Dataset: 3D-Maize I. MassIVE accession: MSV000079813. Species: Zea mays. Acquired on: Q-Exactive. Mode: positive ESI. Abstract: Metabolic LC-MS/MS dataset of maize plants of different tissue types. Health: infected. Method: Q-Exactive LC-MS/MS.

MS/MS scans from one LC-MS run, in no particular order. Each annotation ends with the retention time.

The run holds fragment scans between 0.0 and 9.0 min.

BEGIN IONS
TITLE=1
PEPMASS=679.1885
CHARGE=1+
83.0505 106
111.0459 107
129.0549 300 C6H9O3+
189.0772 40 C8H13O5+
287.0543 180 C15H11O6+
299.0242 54 C8H11O12+
299.0548 999 C16H11O6+
300.0584 173
327.0547 120
329.0693 47
339.0851 178
349.0696 180
367.0818 278 C20H15O7+
368.0880 44
377.0708 129 C14H17O12+
381.0956 172
382.1057 52
395.0762 458 C21H15O8+
396.0873 139
409.0915 259 C22H17O8+
413.0871 841 C21H17O9+
414.0981 189
441.0853 57
455.1070 48
459.0913 268 C22H19O11+
460.1031 89
473.1104 66 C23H21O11+
491.1284 142
END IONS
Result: Likely formula C31H34O17 ([M+H]+, ion C31H35O17+). Confidence 0.96. Eluted at 3.71 min.

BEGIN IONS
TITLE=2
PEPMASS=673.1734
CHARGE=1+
78.0812 58
85.0294 64 C4H5O2+
87.0175 63
114.0922 76
137.0612 67
321.0411 131
329.0694 77 C8H18NaO12+
331.0860 278
332.0889 111
333.0430 306 C10H14NaO11+
349.0375 104 C10H14NaO12+
350.0451 97
351.0555 74
353.2765 66
435.0756 124 C14H20NaO14+
453.0788 493 C21H18NaO10+
454.0916 116 C23H18O10+•
641.1587 295
673.1765 999 C30H34NaO16+ precursor
END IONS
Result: Likely formula C30H34O16 ([M+Na]+, ion C30H34NaO16+). Confidence 0.93. Eluted at 3.38 min.

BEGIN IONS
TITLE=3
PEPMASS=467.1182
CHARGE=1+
137.0233 999 C7H5O3+
138.0285 78
153.0203 124
177.0186 70 C9H5O4+
179.0337 244 C9H7O4+
183.0316 46
191.0368 52
193.0523 47
219.0287 159 C11H7O5+
235.0603 107 C12H11O5+
253.0704 118 C12H13O6+
261.0397 126 C13H9O6+
279.0497 487 C13H11O7+
280.0528 88
299.0548 96 C16H11O6+
329.0648 86 C17H13O7+
413.0858 111 C21H17O9+ (loss of 3 H2O)
END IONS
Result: Likely formula C21H22O12 ([M+H]+, ion C21H23O12+). Confidence 0.98. Eluted at 2.39 min.

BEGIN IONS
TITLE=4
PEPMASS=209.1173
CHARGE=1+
79.0549 171 C6H7+
91.0547 132 C7H7+
93.0703 200 C7H9+
95.0495 70 C6H7O+
105.0703 166 C8H9+
106.0429 102
107.0499 87 C7H7O+
107.0859 299 C8H11+
109.0540 83
109.1027 62
119.0857 93 C9H11+ (loss of C3H6O3)
121.0650 382 C8H9O+ (loss of C4H8O2)
121.1013 197 C9H13+ (loss of C3H4O3)
125.0597 73 C7H9O2+ (loss of C5H8O)
131.0856 999 C10H11+ (loss of C2H6O3)
132.0891 103
133.1031 64
136.0411 68
138.0553 111
145.1013 308 C11H13+ (loss of CH2O2 + H2O)
146.1062 64
149.0598 331 C9H9O2+ (loss of C3H8O)
149.0962 677 C10H13O+ (loss of C2H4O2)
150.1018 101
153.0549 95 C8H9O3+ (loss of C4H8)
153.0932 69
154.0497 74
163.1116 246 C11H15O+ (loss of CH2O2)
164.0362 62
165.0443 71
166.0500 230
167.0704 94 C9H11O3+ (loss of C3H6)
177.0548 80
181.0884 64
191.1067 311 C12H15O2+ (loss of H2O)
209.1185 431 C12H17O3+ precursor
END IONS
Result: The ion is C12H17O3+. Confidence 1.00. Eluted at 2.16 min.

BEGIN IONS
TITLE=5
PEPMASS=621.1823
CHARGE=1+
83.0505 166
85.0289 209 C4H5O2+
111.0455 159
129.0548 402 C6H9O3+
271.0643 105
283.0598 647 C16H11O5+
284.0685 152 C16H12O5+•
287.0602 143 C8H15O11+
295.0651 119
299.0549 415 C16H11O6+
309.0808 110 C11H17O10+
311.0575 53 C17H11O6+
313.0702 473 C17H13O6+
323.0964 98 C12H19O10+
325.0712 78 C18H13O6+
329.0656 313 C17H13O7+
337.0749 102
341.0654 261 C18H13O7+
351.0856 281 C20H15O6+
352.0962 101 C20H16O6+•
353.0721 186 C12H17O12+
357.0670 97 C11H17O13+
367.0854 90
379.0811 682 C21H15O7+
380.0833 204
381.0956 168
395.0832 145 C14H19O13+
397.0912 999 C21H17O8+
398.0941 197
409.0915 294 C22H17O8+
413.0853 317
415.1024 671 C21H19O9+
416.1132 151 C21H20O9+•
427.1026 185 C22H19O9+
433.1118 225 C21H21O10+
459.0939 53 C22H19O11+
END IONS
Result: Likely formula C29H32O15 ([M+H]+, ion C29H33O15+). Confidence 0.96. Eluted at 3.36 min.

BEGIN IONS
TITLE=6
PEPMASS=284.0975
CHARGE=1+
79.0553 40 C6H7+
81.0347 44
81.0714 138
85.0290 599 C4H5O2+
87.0092 171
93.0711 58 C7H9+
95.0504 50
95.0870 128
97.0288 505 C5H5O2+
98.9766 62
99.0454 124
105.0187 527 C3H5O4+
107.0868 40 C8H11+
108.0455 99
109.0287 222 C6H5O2+
111.0816 52 C7H11O+
116.9872 52
119.0865 85
121.1026 54
123.0822 55
123.1186 46
127.0392 999 C6H7O3+
128.0435 56
135.0824 58
142.1593 273
145.0496 567 C6H9O4+
159.0289 323 C6H7O5+
173.0146 41
177.0089 41
185.1350 189
202.1100 49
203.1461 137
221.1569 130
231.0499 246 C9H11O7+ (loss of 2 H2O + NH3)
231.1373 234
249.1526 175
END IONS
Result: Likely formula C9H14O9 ([M+NH4]+, ion C9H18NO9+). Confidence 0.91. Eluted at 3.64 min.
Possible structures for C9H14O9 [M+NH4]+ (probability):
- 38% O=C(O)CC(=O)OCC1OC(O)C(O)C(O)C1O
- 62% something else

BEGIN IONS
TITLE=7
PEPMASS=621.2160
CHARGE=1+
85.0299 51
89.0611 35
103.0398 47 C4H7O3+
113.0211 52 C3H6NaO3+
129.0558 25 C6H9O3+
133.0873 29
177.0574 46
185.0425 60 C6H10NaO5+
201.0368 110 C6H10NaO6+
203.0526 113 C6H12NaO6+
217.0505 36 C12H9O4+
232.0492 27
232.0707 501 C11H13NaO4+•
233.0768 168
271.0647 91
287.0544 114
299.0548 169
311.0589 23 C8H16NaO11+
325.0696 57 C16H14NaO6+
329.0651 260
337.0773 42 C12H17O11+
339.0890 25
353.0655 177 C17H14NaO7+
379.0814 179
395.0767 48
397.0918 238 C19H18NaO8+
411.1414 229 C21H24NaO7+
412.1438 48
415.1048 27 C12H24NaO14+
441.0898 44
459.1005 37
477.1132 38
621.2151 999 C28H38NaO14+ precursor
END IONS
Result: Likely formula C28H38O14 ([M+Na]+, ion C28H38NaO14+). Confidence 0.97. Eluted at 2.55 min.

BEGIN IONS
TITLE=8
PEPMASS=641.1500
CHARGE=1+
83.0503 41 C5H7O+
85.0297 39
89.0608 47 C4H9O2+
111.0453 39 C6H7O2+
129.0556 60 C6H9O3+
133.0871 32 C6H13O3+
169.0490 40
177.0564 60
191.0729 109
237.0791 125
281.1778 52
299.0584 38 C7H16NaO11+
308.0329 52
321.0368 203 C16H10NaO6+
333.0365 673 C17H10NaO6+
334.0462 143 C17H11NaO6+•
349.0373 147 C10H14NaO12+
350.0409 59
351.0465 286
379.0475 101
380.0528 39
381.0657 127
403.0392 37
409.0593 58 C12H18NaO14+
419.0801 110 C14H20NaO13+
435.0687 270 C21H16NaO9+
436.0754 33
437.0842 564 C21H18NaO9+
453.0784 750 C21H18NaO10+
454.0905 170
455.0946 421 C21H20NaO10+
502.2885 38
539.1246 136
540.1266 48
641.1480 999 C29H30NaO15+ precursor
END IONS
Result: Likely formula C29H30O15 ([M+Na]+, ion C29H30NaO15+). Confidence 0.97. Eluted at 3.16 min.

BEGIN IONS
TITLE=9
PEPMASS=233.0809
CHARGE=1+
87.0446 550 C4H7O2+
88.0489 45
101.0611 42
111.0444 93 C6H7O2+
128.0638 46
129.0701 369 C10H9+
130.0749 39
131.0874 76
146.0747 36
150.0569 48
155.0493 61 C11H7O+ (loss of C2H6O3)
155.0702 122
157.0649 238 C11H9O+ (loss of C2H4O3)
158.0739 70
158.0835 44
158.9988 48
161.0984 59
172.0543 44
172.0969 257
173.0598 92 C11H9O2+ (loss of C2H4O2)
173.0834 218
173.1018 43
174.0675 759 C11H10O2+•
175.0746 261
177.0094 44
178.0498 161
187.0753 657 C12H11O2+ (loss of CH2O2)
188.0821 74
189.0910 847 C12H13O2+ (loss of CO2)
190.0944 135
201.0549 80 C12H9O3+ (loss of CH4O)
205.0500 107 C11H9O4+ (loss of C2H4)
215.0702 441 C13H11O3+ (loss of H2O)
216.0738 67
217.1068 367
233.0807 999 C13H13O4+ precursor
END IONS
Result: The ion is C13H13O4+. Confidence 0.99. Eluted at 2.48 min.

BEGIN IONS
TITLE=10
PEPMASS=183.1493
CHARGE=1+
83.0497 46 C5H7O+
85.0653 96 C5H9O+ (loss of C5H10N2)
100.0761 432 C5H10NO+ (loss of C5H9N)
113.9639 159
131.9743 91
156.1383 999 C9H18NO+ (loss of HCN)
157.1418 126
159.9691 46
183.1492 139 C10H19N2O+ precursor
END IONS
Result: Likely formula C10H18N2O ([M+H]+, ion C10H19N2O+). Confidence 0.94. Eluted at 2.84 min.

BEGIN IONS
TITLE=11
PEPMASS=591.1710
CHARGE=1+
85.0290 336 C4H5O2+
129.0562 83
299.0612 81 C9H15O11+
301.0760 180 C9H17O11+
313.0706 999 C17H13O6+
314.0747 200
325.0706 173 C18H13O6+
327.0909 78
337.0705 159 C19H13O6+
339.0864 177 C19H15O6+
341.0714 144 C11H17O12+
343.0808 300 C18H15O7+
353.0697 94
353.1087 162
365.0714 62
367.0811 240 C20H15O7+
381.0966 414 C21H17O7+
382.1068 79
383.0760 118 C20H15O8+
399.1128 62 C14H23O13+
409.0922 689 C22H17O8+
410.0957 220
411.1145 87
427.1023 901 C22H19O9+
428.1059 241
445.1126 613 C22H21O10+
446.1156 190
447.1331 76
END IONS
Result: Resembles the [M+H]+ spectrum of Cassiaoccidentalin A (CC1OC(c2c(O)cc3oc(-c4ccc(O)cc4)cc(=O)c3c2O)C(OC2OC(C)C(O)C(O)C2O)C(=O)C1O, m/z 561.1603); the precursor differs by +CH2O. 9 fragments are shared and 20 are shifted. Likely C28H30O14, observed as [M+H]+. The scaffold is a hypothesis. Eluted at 3.21 min.

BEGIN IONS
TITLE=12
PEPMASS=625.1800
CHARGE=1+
85.0290 217 C4H5O2+
287.0604 83 C8H15O11+
288.0643 60
299.0544 144 C16H11O6+
300.0638 68
317.0652 999 C16H13O7+
318.0695 220
329.0652 233 C17H13O7+
330.0739 55
339.0558 54 C11H15O12+
341.0695 55
373.0635 91 C11H17O14+
END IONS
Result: The ion is C28H33O16+. Confidence 1.00. Eluted at 2.77 min.

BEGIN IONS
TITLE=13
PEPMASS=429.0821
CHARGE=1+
81.0711 49 C6H9+
105.0712 50
123.1183 50
133.0652 211 C9H9O+
287.0580 57
297.0789 42
299.0546 489 C16H11O6+
300.0626 44
311.0610 100
313.0381 43
313.0702 452 C17H13O6+
314.0792 155 C17H14O6+•
323.0547 212 C18H11O6+
324.0620 40
325.0706 211 C18H13O6+
329.0697 41
337.0744 40
339.0501 975 C18H11O7+ (loss of C3H6O3)
340.0605 201 C18H12O7+•
365.0668 178 C20H13O7+ (loss of CH2O2 + H2O)
367.0803 277 C20H15O7+ (loss of CH2O3)
369.0677 121
393.0602 265 C21H13O8+ (loss of 2 H2O)
394.0704 102 C21H14O8+•
395.0828 143
411.0708 999 C21H15O9+ (loss of H2O)
412.0739 327
413.0925 55
429.0801 179 C21H17O10+ precursor
END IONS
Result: Ion formula probably C21H17O10+. Confidence 0.59. Eluted at 3.55 min.

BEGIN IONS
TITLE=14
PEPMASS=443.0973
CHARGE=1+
81.0711 49 C6H9+
123.1180 77
145.0299 100
177.0573 218
313.0710 379 C17H13O6+
314.0789 88
323.0555 277 C18H11O6+
324.0620 41
337.0769 122
339.0496 428 C18H11O7+
340.0609 125
351.0522 48 C19H11O7+ (loss of C3H8O3)
365.0652 389 C20H13O7+ (loss of C2H6O3)
366.0749 118 C20H14O7+•
369.0672 103
393.0603 416 C21H13O8+ (loss of CH6O2)
394.0709 101 C21H14O8+•
411.0191 57
411.0706 999 C21H15O9+ (loss of CH4O)
412.0732 255
425.0873 205 C22H17O9+ (loss of H2O)
END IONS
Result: Likely formula C22H18O10 ([M+H]+, ion C22H19O10+). Confidence 0.92. Eluted at 4.22 min.

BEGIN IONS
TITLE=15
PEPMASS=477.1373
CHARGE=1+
81.0711 24
85.0297 24
89.0609 27 C4H9O2+
93.0714 65
97.0299 23
105.0196 24
107.0871 75
121.1023 22 C9H13+
127.0406 31
133.0660 24 C9H9O+
135.1180 23 C10H15+
165.0932 55
177.1656 28
193.1613 21
211.1705 21 C13H23O2+
227.0556 26 C10H11O6+
229.0874 98 C14H13O3+
229.1830 23
269.1034 73 C13H17O6+
271.0465 58 C11H11O8+
281.1789 88
311.1096 228 C13H20NaO7+
312.1169 53
349.3746 19
355.1000 375 C14H20NaO9+
356.1097 81
391.1431 95
433.1466 475 C20H26NaO9+ (loss of CO2)
434.1499 178
477.1367 999 C21H26NaO11+ precursor
END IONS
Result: Likely formula C21H26O11 ([M+Na]+, ion C21H26NaO11+). Confidence 0.91. Eluted at 3.37 min.
Possible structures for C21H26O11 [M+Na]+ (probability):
- 15% CC(=CCOC(=O)c1ccccc1)COC1OC(COC(=O)CC(=O)O)C(O)C(O)C1O (in silico)
- 85% something else

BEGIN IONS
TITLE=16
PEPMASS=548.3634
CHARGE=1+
87.0455 130
89.0602 999 C4H9O2+
90.0644 48
133.0860 782 C6H13O3+
177.1125 241 C8H17O4+
503.3063 171 C22H47O12+ (loss of C2H7N)
504.3191 52
548.3618 109 C24H54NO12+ precursor
END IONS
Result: Likely formula C24H50O12 ([M+NH4]+, ion C24H54NO12+). Confidence 0.94. Eluted at 2.36 min.
Possible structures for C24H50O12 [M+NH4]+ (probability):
- 13% CCOCCOCCOCCOCCOCCOCCOCCOCCOCCOCCOCCO (in silico)
- 87% something else
